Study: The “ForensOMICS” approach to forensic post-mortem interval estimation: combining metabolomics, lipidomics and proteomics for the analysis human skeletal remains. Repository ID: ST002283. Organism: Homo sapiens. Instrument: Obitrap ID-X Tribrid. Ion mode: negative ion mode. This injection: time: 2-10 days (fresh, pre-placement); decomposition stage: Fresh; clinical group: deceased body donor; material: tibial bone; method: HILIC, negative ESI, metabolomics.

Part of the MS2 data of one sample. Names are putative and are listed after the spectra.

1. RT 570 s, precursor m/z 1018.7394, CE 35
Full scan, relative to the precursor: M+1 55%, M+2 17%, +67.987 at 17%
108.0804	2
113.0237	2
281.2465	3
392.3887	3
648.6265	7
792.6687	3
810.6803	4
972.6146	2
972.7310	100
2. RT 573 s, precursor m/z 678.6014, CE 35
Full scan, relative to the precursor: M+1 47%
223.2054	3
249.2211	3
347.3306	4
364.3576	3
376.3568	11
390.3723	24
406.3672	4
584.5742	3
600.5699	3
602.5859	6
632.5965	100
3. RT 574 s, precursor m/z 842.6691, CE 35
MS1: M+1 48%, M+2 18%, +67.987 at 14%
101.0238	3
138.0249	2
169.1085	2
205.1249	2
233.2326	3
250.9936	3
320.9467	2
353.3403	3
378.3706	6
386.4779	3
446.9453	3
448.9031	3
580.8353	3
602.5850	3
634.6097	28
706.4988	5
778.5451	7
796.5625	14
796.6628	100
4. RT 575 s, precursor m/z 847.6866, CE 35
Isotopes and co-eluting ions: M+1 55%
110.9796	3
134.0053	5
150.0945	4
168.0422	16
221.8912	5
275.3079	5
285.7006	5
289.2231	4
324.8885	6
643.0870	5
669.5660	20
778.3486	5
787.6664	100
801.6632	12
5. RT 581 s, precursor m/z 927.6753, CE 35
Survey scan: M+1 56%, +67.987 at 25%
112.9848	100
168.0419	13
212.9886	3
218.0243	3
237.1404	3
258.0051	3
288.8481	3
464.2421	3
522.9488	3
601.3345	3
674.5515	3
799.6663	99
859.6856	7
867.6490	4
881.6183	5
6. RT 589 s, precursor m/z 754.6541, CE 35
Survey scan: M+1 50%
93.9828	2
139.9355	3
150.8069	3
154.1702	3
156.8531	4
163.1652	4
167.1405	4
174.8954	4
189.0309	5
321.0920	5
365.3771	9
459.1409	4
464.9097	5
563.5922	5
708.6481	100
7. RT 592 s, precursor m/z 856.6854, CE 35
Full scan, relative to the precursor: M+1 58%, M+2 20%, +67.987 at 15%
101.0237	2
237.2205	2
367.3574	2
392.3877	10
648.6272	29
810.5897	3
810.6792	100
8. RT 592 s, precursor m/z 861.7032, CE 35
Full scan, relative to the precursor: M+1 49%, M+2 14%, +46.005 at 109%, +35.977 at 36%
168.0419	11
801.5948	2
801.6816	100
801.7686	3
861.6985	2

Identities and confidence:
1 (1018.7394): The ion is C55H104NO15-. Confidence 0.99.
Peaks: 648.6265 C42H82NO3- | 972.7310 C54H102NO13- (CH2O2 lost)
2 (678.6014): The ion is C42H80NO5-. Confidence 1.00.
Peaks: 376.3568 C25H46NO- | 390.3723 C26H48NO- | 602.5859 C40H76NO2- (C2H4O3 lost) | 632.5965 C41H78NO3- (CH2O2 lost)
3 (842.6691): The ion is C48H92NO10-.
Peaks: 378.3706 C25H48NO- | 634.6097 C41H80NO3- | 796.6628 C47H90NO8- (CH2O2 lost)
4 (847.6866): [M+HCOO]- of SM 41:0;O2, C46H95N2O6P (rule-based lipid annotation).
Peaks: 168.0422 C4H11NO4P- | 787.6664 C45H92N2O6P- (C2H4O2 lost)
5 (927.6753): The ion is C49H97N2NaO10P-. This ion alone may not settle the call.
Peaks: 112.9848 C2H2NaO4- | 881.6183 C48H91NaO10P- (CH6N2 lost)
6 (754.6541): The ion is C45H88NO7-. Class: Sphingolipids. Confidence 1.00.
Peaks: 365.3771 C25H49O- | 708.6481 C44H86NO5- (CH2O2 lost)
7 (856.6854): The ion is C49H94NO10-.
Peaks: 392.3877 C26H50NO- | 648.6272 C42H82NO3- | 810.6792 C48H92NO8- (CH2O2 lost)
8 (861.7032): Fragments are those of a sphingomyelin. Mass fits SM 42:0;O2, C47H97N2O6P, as [M+HCOO]-. Sum composition; the individual chains are not resolved.
Peaks: 168.0419 C4H11NO4P- | 801.6816 C46H94N2O6P- (C2H4O2 lost) | 861.6985 C48H98N2O8P- (precursor)
